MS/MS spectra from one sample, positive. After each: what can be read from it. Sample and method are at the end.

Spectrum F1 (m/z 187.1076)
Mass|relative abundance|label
70.0655|28|C4H8N+
72.0811|8|C4H10N+
82.0653|6|C5H8N+
84.0445|17|C4H6NO+
84.0809|15|C5H10N+
95.0604|9|C5H7N2+
100.0757|7|C5H10NO+
114.0551|10|C5H8NO2+
116.0707|100|C5H10NO2+
126.0550|9|C6H8NO2+
128.0706|53|C6H10NO2+
130.0863|8|C6H12NO2+
138.0551|12|C7H8NO2+
140.0708|12|C7H10NO2+
140.1069|6|
142.0500|12|C6H8NO3+
142.0863|41|C7H12NO2+
142.1227|11|
144.0656|7|C6H10NO3+
170.0812|16|C8H12NO3+
170.1175|13|
187.1081|14|C8H15N2O3+ precursor
ID: Ion C8H15N2O3+, likely [M+H]+ of C8H14N2O3; structure open. tR 22 s.
Chance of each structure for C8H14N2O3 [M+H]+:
- Alanyl-proline, CC(N)C(=O)N1CCCC1C(=O)O 0.47
- 1-[2-(methylamino)acetyl]pyrrolidine-2-carboxylic acid, CNCC(=O)N1CCCC1C(=O)O 0.04
- none of these 0.49

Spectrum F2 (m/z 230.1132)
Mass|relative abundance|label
70.0655|21|C4H8N+
72.0811|10|C4H10N+
81.0337|14|C5H5O+
84.0810|9|C5H10N+
86.0602|8|C4H8NO+
86.0966|6|C5H12N+
90.0551|6|C3H8NO2+
98.0601|9|C5H8NO+
100.0758|28|C5H10NO+
114.0662|9|C4H8N3O+
115.0867|10|C5H11N2O+
128.1070|7|C7H14NO+
138.1025|8|C7H12N3+
142.1228|7|C8H16NO+
159.0767|11|C6H11N2O3+
175.0868|8|
184.1087|15|C8H14N3O2+
193.0973|13|
194.0811|9|
211.1080|18|
212.0920|7|
230.1151|100|C9H16N3O4+ precursor
ID: The ion is C9H16N3O4+. tR 25 s.

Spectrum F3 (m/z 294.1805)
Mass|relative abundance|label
70.0655|16|C4H8N+
72.0812|9|C4H10N+
84.0446|9|C4H6NO+
84.0810|100|C5H10N+
86.0966|12|C5H12N+
88.1122|9|C5H14N+
101.0598|9|C5H9O2+
102.0914|11|C5H12NO+
114.0664|10|C4H8N3O+
120.0809|12|C8H10N+
126.0552|9|C6H8NO2+
129.1023|23|C6H13N2O+
130.0863|11|C6H12NO2+
138.0551|21|C7H8NO2+
147.1130|7|C6H15N2O2+
168.0656|6|C8H10NO3+
178.0727|10|
235.1447|11|C13H19N2O2+
251.1024|8|
277.1189|9|
277.1547|8|C15H21N2O3+
294.1816|23|C15H24N3O3+ precursor
ID: Ion formula probably C15H24N3O3+. tR 28 s.

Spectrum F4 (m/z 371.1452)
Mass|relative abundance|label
70.0655|45|C4H8N+
72.0811|13|C4H10N+
84.0446|14|C4H6NO+
84.0810|40|C5H10N+
86.0967|11|C5H12N+
97.0285|24|C5H5O2+
110.0714|9|
114.0663|21|
116.0707|74|C5H10NO2+
120.0808|18|C8H10N+
128.0706|21|C6H10NO2+
130.0865|10|C6H12NO2+
136.0759|12|C8H10NO+
164.0707|38|C9H10NO2+
166.0865|17|C9H12NO2+
182.0816|14|C9H12NO3+
192.0655|44|C10H10NO3+
209.0918|13|C10H13N2O3+
227.1029|100|C10H15N2O4+
228.1059|12|
335.1237|16|C16H19N2O6+
353.1360|14|C16H21N2O7+
ID: The ion is C16H23N2O8+. tR 30 s.

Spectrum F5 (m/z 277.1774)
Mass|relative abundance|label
60.0448|5|C2H6NO+
70.0655|13|C4H8N+
72.0811|18|C4H10N+
82.0653|5|C5H8N+
84.0809|22|C5H10N+
86.0966|17|C5H12N+
88.0758|5|C4H10NO+
100.0758|64|C5H10NO+
118.0863|100|C5H12NO2+
119.0894|5|
130.0864|11|C6H12NO2+
132.1018|10|C6H14NO2+
136.0759|5|C8H10NO+
145.0611|5|C5H9N2O3+
161.1075|5|C10H13N2+
168.1016|6|C9H14NO2+
186.1123|6|C9H16NO3+
189.1232|5|C8H17N2O3+
190.1230|6|
214.1073|20|C10H16NO4+
259.1650|9|C12H23N2O4+
277.1788|28|C12H25N2O5+ precursor
ID: Ion C12H25N2O5+, likely [M+H]+ of C12H24N2O5; structure open. Class: Carboxylic acids and derivatives. tR 47 s.

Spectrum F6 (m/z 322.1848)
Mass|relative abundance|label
60.0561|28|
69.0702|12|C5H9+
70.0655|15|C4H8N+
71.0495|9|C4H7O+
72.0812|9|C4H10N+
83.0493|8|C5H7O+
84.0810|23|C5H10N+
85.0285|7|C4H5O2+
86.0966|11|C5H12N+
99.0805|100|C6H11O+
111.0439|20|C6H7O2+
116.0706|9|C5H10NO2+
127.0753|30|C7H11O2+
127.0865|8|
129.0548|23|C6H9O3+
144.1020|30|C7H14NO2+
159.1018|91|C8H15O3+
160.1055|9|
176.1281|6|C8H18NO3+
261.0851|9|
272.1484|18|C13H22NO5+
304.1741|18|C14H26NO6+
ID: Ion C14H28NO7+; neutral C14H27NO7, RDBE 2; structure open. tR 55 s.

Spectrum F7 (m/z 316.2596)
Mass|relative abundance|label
70.0655|34|C4H8N+
72.0811|84|C4H10N+
84.0809|33|C5H10N+
86.0966|24|C5H12N+
100.0757|21|C5H10NO+
116.0706|27|C5H10NO2+
136.0482|28|
159.1129|11|C7H15N2O2+
171.1488|11|C9H19N2O+
173.1286|17|C8H17N2O2+
199.0871|12|
204.1108|41|
212.1758|20|C11H22N3O+
213.1603|11|C11H21N2O2+
228.1596|100|C12H22NO3+
229.1631|13|
240.1016|9|
245.1870|16|C12H25N2O3+
272.1966|25|C13H26N3O3+
299.0987|11|
299.2324|42|C16H31N2O3+
316.2590|58|C16H34N3O3+ precursor
ID: Ion C16H34N3O3+, likely [M+H]+ of C16H33N3O3; structure open. tR 61 s.
Chance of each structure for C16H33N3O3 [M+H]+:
- NCCCCNCCCNC(=O)CCCCCCCC(=O)O (in silico) 0.12
- none of these 0.88

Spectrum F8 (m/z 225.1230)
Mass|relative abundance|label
55.0548|7|C4H7+
70.0654|7|C4H8N+
84.0810|8|C5H10N+
86.0965|6|C5H12N+
93.0700|16|C7H9+
101.0598|10|C5H9O2+
108.0444|16|C6H6NO+
121.0648|9|C8H9O+
125.0711|6|C6H9N2O+
126.0550|24|C6H8NO2+
136.0757|38|C8H10NO+
147.0808|6|C10H11O+
154.0862|6|C8H12NO2+
165.0547|23|C9H9O3+
178.0505|8|
178.0860|9|C10H12NO2+
180.0648|6|C9H10NO3+
180.1142|13|
182.0810|7|C9H12NO3+
207.1143|19|C11H15N2O2+
208.0943|6|
225.1234|100|C11H17N2O3+ precursor
ID: Ion formula probably C11H17N2O3+. tR 69 s.

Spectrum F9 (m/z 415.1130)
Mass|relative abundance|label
70.0655|4|C4H8N+
84.0809|3|
116.0706|4|
162.0550|83|C9H8NO2+
163.0586|8|
208.0605|100|C10H10NO4+
209.0639|12|
ID: The ion is C20H19N2O8+. tR 89 s.

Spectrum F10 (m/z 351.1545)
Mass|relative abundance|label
70.0655|54|C4H8N+
72.0811|26|C4H10N+
84.0810|65|C5H10N+
86.0966|59|C5H12N+
114.0664|19|
116.0707|60|C5H10NO2+
120.0809|43|C8H10N+
122.0601|25|C7H8NO+
136.0757|19|C8H10NO+
140.0707|82|C7H10NO2+
148.0759|27|C9H10NO+
152.0707|40|C8H10NO2+
166.0864|59|C9H12NO2+
194.0813|43|C10H12NO3+
207.1135|28|C11H15N2O2+
246.1123|23|C14H16NO3+
274.1069|34|C15H16NO4+
291.1339|100|C15H19N2O4+
301.1185|22|C16H17N2O4+
319.1288|61|C16H19N2O5+
333.1422|19|C17H21N2O5+
351.1547|81|C17H23N2O6+ precursor
ID: Ion formula probably C17H23N2O6+. tR 114 s.

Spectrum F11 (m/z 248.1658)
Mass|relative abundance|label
55.0548|6|C4H7+
72.0812|2|C4H10N+
81.0701|2|C6H9+
83.0494|3|C5H7O+
84.0809|4|C5H10N+
86.0967|2|C5H12N+
93.0701|2|C7H9+
95.0857|2|C7H11+
101.0598|11|C5H9O2+
105.0699|2|C8H9+
120.0807|2|C8H10N+
124.0869|2|
130.0652|4|C9H8N+
133.1011|3|
135.1169|7|C10H15+
147.0916|5|
148.1121|35|C10H14N+
149.1166|3|
149.1326|2|C11H17+
155.1181|2|
225.0913|3|
248.1651|100|C15H22NO2+ precursor
ID: The ion is C15H22NO2+. tR 118 s.

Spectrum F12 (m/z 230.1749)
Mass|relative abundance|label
55.0548|5|C4H7+
69.0703|5|
72.0812|4|
86.0966|100|C5H12N+
100.0757|13|C5H10NO+
101.0598|9|C5H9O2+
130.1227|9|C7H16NO+
212.0376|3|
212.1646|27|C12H22NO2+
213.1680|5|
230.1751|23|C12H24NO3+ precursor
ID: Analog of 3-hydroxypentanoyl leucine (CCC(O)CC(=O)NC(CC(C)C)C(=O)O); mass difference -1.9793, +CH2 -O. Ion C12H24NO3+, neutral C12H23NO3. The formula is firmer than the structure. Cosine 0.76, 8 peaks. tR 126 s.

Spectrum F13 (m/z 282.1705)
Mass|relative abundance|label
70.0655|13|C4H8N+
82.0653|75|C5H8N+
84.0810|100|C5H10N+
86.0966|9|C5H12N+
95.0858|7|C7H11+
98.0601|8|C5H8NO+
102.0916|6|C5H12NO+
123.0803|5|C8H11O+
130.0864|26|C6H12NO2+
136.0758|13|C8H10NO+
154.1228|9|C9H16NO+
156.1385|9|C9H18NO+
173.0960|5|C12H13O+
201.1277|6|C14H17O+
202.1593|7|C14H20N+
219.1379|5|C14H19O2+
219.1861|24|
237.1962|53|
247.1321|16|C15H19O3+
264.1591|19|C15H22NO3+
265.1436|8|C15H21O4+
282.1696|69|C15H24NO4+ precursor
ID: The ion is C15H24NO4+. tR 127 s.

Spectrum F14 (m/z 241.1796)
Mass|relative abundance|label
67.0546|7|C5H7+
81.0701|46|C6H9+
93.0700|7|C7H9+
95.0856|100|C7H11+
96.0889|8|
99.0805|6|C6H11O+
107.0856|30|C8H11+
109.1013|30|C8H13+
111.0805|3|C7H11O+
121.1012|9|
123.0806|4|C8H11O+
123.1169|32|C9H15+
141.0911|5|C8H13O2+
161.1326|4|C12H17+
163.1483|33|C12H19+
164.1516|5|
177.1639|7|C13H21+
187.1483|8|C14H19+
205.1589|17|C14H21O+
206.1628|3|
223.1695|94|C14H23O2+
224.1730|18|
ID: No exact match. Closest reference: FA 18:2;O ([M+H]+ 297.2424), shifted by -56.0626 (-C4H8). So [M+H]+ of C14H24O3. Treat the relationship as a lead only. tR 128 s.

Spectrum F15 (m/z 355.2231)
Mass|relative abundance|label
70.0655|26|C4H8N+
72.0811|13|C4H10N+
81.0702|8|C6H9+
82.0653|43|C5H8N+
84.0810|100|C5H10N+
86.0967|29|C5H12N+
93.0701|6|C7H9+
95.0858|7|C7H11+
98.0601|9|C5H8NO+
107.0857|7|C8H11+
109.1014|7|C8H13+
114.0662|7|
116.0706|16|C5H10NO2+
120.0810|9|C8H10N+
130.0865|24|C6H12NO2+
166.0861|6|C9H12NO2+
214.0526|11|
255.1341|7|C12H19N2O4+
291.2073|14|C17H27N2O2+
309.2172|21|C17H29N2O3+
319.1278|7|
355.2229|59|C18H31N2O5+ precursor
ID: Ion formula probably C18H31N2O5+. tR 142 s.

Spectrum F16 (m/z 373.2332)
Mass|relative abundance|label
70.0655|31|C4H8N+
72.0811|19|C4H10N+
82.0654|13|C5H8N+
84.0447|7|C4H6NO+
84.0810|75|C5H10N+
86.0966|100|C5H12N+
95.0493|11|C6H7O+
95.0857|9|C7H11+
107.0857|9|C8H11+
109.0650|9|C7H9O+
109.1013|8|C8H13+
116.0708|21|C5H10NO2+
118.0863|8|C5H12NO2+
120.0808|10|C8H10N+
130.0863|17|C6H12NO2+
140.0684|32|
215.1398|8|C10H19N2O3+
223.1690|9|C14H23O2+
243.1346|12|C11H19N2O4+
309.2165|13|C17H29N2O3+
355.2232|25|C18H31N2O5+
373.2292|14|C18H33N2O6+ precursor
ID: Ion C18H33N2O6+, likely [M+H]+ of C18H32N2O6; structure open. tR 143 s.

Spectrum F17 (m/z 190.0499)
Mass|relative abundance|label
162.0551|100|C9H8NO2+
163.0585|10|
190.0499|85|C10H8NO3+ precursor
ID: Ion C10H8NO3+, likely [M+H]+ of C10H7NO3; structure open. tR 158 s.
Chance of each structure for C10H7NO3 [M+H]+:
- Kynurenic acid, O=C(O)c1cc(=O)c2ccccc2[nH]1 0.41
- 8-hydroxy-2-quinolinecarboxylic acid, O=C(O)c1ccc2cccc(O)c2n1 0.07
- none of these 0.52

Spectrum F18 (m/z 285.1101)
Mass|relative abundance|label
69.0703|4|C5H9+
81.0702|4|C6H9+
84.0810|9|
86.0965|4|
91.0544|4|C7H7+
107.0492|19|C7H7O+
119.0856|6|C9H11+
121.0283|5|C7H5O2+
121.0649|26|C8H9O+
145.0649|12|C10H9O+
147.0806|31|C10H11O+
154.0864|33|
168.1023|7|
181.0647|6|C13H9O+
199.0755|100|C13H11O2+
200.0790|15|
221.0971|4|C16H13O+
239.1065|12|C16H15O2+
249.0911|16|C17H13O2+
267.1013|47|C17H15O3+
268.1053|11|
285.1110|10|C17H17O4+ precursor
ID: Ion C17H17O4+, likely [M+H]+ of C17H16O4; structure open. tR 159 s.

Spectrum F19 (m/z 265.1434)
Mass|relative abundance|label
67.0546|10|C5H7+
79.0545|11|C6H7+
81.0701|17|C6H9+
93.0700|39|C7H9+
107.0856|23|C8H11+
111.0804|11|C7H11O+
117.0699|17|C9H9+
127.0755|31|
131.0856|22|C10H11+
135.0806|44|C9H11O+
139.0754|31|
159.1170|12|C12H15+
173.1327|17|C13H17+
177.1276|9|
191.1433|10|C13H19O+
201.1275|26|C14H17O+
219.1382|100|C14H19O2+
220.1419|17|
229.1226|11|C15H17O2+
247.1329|69|C15H19O3+
248.1371|14|
265.1439|11|C15H21O4+ precursor
ID: Level 3: related to the [M+H]+ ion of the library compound, CC(C(=O)O)=C1CCC2(C)CCC(O)C(C)C2C1=O, with -H2 (-2.0157 Da). That gives C15H20O4 ([M+H]+). Treat the relationship as a lead only. tR 167 s.

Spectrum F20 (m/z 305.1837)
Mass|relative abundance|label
81.0702|3|
95.0855|5|C7H11+
108.0809|3|
116.0708|3|
120.0809|4|
124.0757|6|C7H10NO+
126.0914|4|
138.0914|11|C8H12NO+
164.0706|5|C9H10NO2+
166.0864|16|C9H12NO2+
180.1020|100|C10H14NO2+
181.1054|13|
245.1650|9|C15H21N2O+
258.1105|7|
305.1863|8|C17H25N2O3+ precursor
ID: The ion is C17H25N2O3+. tR 169 s.

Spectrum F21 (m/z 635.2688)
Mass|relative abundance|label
70.0655|9|C4H8N+
72.0812|7|C4H10N+
84.0809|5|C5H10N+
86.0966|7|C5H12N+
120.0809|4|C8H10N+
122.0602|9|C7H8NO+
140.0707|42|C7H10NO2+
148.0758|43|C9H10NO+
166.0870|5|C9H12NO2+
180.1019|8|C10H14NO2+
206.1179|9|C12H16NO2+
245.1280|4|
287.1387|40|C16H19N2O3+
288.1412|7|
305.1494|100|C16H21N2O4+
305.1829|6|C12H25N4O5+
306.1525|17|
450.2013|6|C25H28N3O5+
451.2069|5|C22H31N2O8+
475.1682|5|
591.2813|4|
616.2487|4|
ID: Ion C33H39N4O9+, likely [M+H]+ of C33H38N4O9; structure open. tR 172 s.

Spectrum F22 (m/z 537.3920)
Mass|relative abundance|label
70.0654|6|C4H8N+
81.0701|5|C6H9+
84.0810|100|C5H10N+
85.0844|5|
86.0966|5|C5H12N+
95.0859|4|C7H11+
116.0708|7|C5H10NO2+
121.1014|4|
129.1023|66|C6H13N2O+
130.0864|51|C6H12NO2+
145.1012|4|C11H13+
147.1128|39|C6H15N2O2+
159.1167|5|C12H15+
161.1322|5|C12H17+
175.1124|4|
337.2545|4|
483.3603|4|
501.3687|13|C30H49N2O4+
502.3720|5|
519.3804|13|C30H51N2O5+
520.3845|4|
537.3916|73|C30H53N2O6+ precursor
ID: Ion C30H53N2O6+, likely [M+H]+ of C30H52N2O6; structure open. tR 181 s.
Chance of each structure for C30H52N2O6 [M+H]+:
- Lys-bMCA, CC(CCC(=O)NC(CCCCN)C(=O)O)C1CCC2C3C(O)C(O)C4CC(O)CCC4(C)C3CCC12C (in silico) 0.07
- Lys-CA, CC(CCC(=O)NC(CCCCN)C(=O)O)C1CCC2C3C(O)CC4CC(O)CCC4(C)C3CC(O)C12C 0.05
- none of these 0.88

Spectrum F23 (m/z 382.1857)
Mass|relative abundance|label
185.1326|18|C14H17+
201.0905|13|C13H13O2+
227.1072|19|
245.1171|95|C15H17O3+
246.1207|15|
255.1380|16|C17H19O2+
273.1120|86|C16H17O4+
273.1482|100|C17H21O3+
274.1154|16|
274.1513|26|
291.1223|96|C16H19O5+
292.1261|18|
301.1430|99|C18H21O4+
302.1461|22|
319.1540|64|C18H23O5+
320.1557|12|
329.1383|12|C19H21O5+
347.1490|63|C19H23O6+
348.1528|16|
364.2575|22|
365.1590|58|C19H25O7+
366.1630|13|
ID: Ion C19H28NO7+, likely [M+NH4]+ of C19H24O7; structure open. tR 196 s.

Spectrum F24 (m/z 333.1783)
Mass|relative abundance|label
120.0809|7|C8H10N+
162.0914|7|C10H12NO+
227.1180|4|
228.1256|4|
241.1339|4|
242.1412|4|
243.1491|6|C15H19N2O+
245.1284|9|C14H17N2O2+
257.1648|100|C16H21N2O+
258.1680|21|
260.1516|6|
286.1314|4|
286.1876|3|
287.1385|3|
301.1540|27|C17H21N2O3+
302.1604|15|
333.1801|48|C18H25N2O4+ precursor
ID: Ion C18H25N2O4+, likely [M+H]+ of C18H24N2O4; structure open. tR 199 s.

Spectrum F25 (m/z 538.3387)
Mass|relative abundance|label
81.0701|10|C6H9+
84.0444|22|C4H6NO+
84.0809|8|C5H10N+
89.0597|20|
95.0855|13|C7H11+
102.0550|21|C4H8NO2+
107.0857|9|C8H11+
109.1014|9|C8H13+
119.0855|8|C9H11+
121.1016|11|
130.0500|46|C5H8NO3+
133.0859|13|
133.1012|11|
145.1009|10|C11H13+
147.1167|9|C11H15+
148.0604|100|C5H10NO4+
159.1167|14|C12H15+
161.1328|13|C12H17+
319.2404|9|
337.2521|19|
484.3049|18|C29H42NO5+
502.3157|19|C29H44NO6+
ID: Ion C29H48NO8+, likely [M+H]+ of C29H47NO8; structure open. tR 204 s.

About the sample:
Organism or sample type: Mus musculus
Instrument: Q Exactive
Study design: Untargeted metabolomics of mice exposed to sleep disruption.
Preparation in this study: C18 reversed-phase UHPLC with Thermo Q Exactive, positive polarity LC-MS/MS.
Strain: C57BL/6N
Method: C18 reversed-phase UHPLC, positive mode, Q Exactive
Treatment: sleep disruption (group not specified)
Study: ONR MouseStudy
Repository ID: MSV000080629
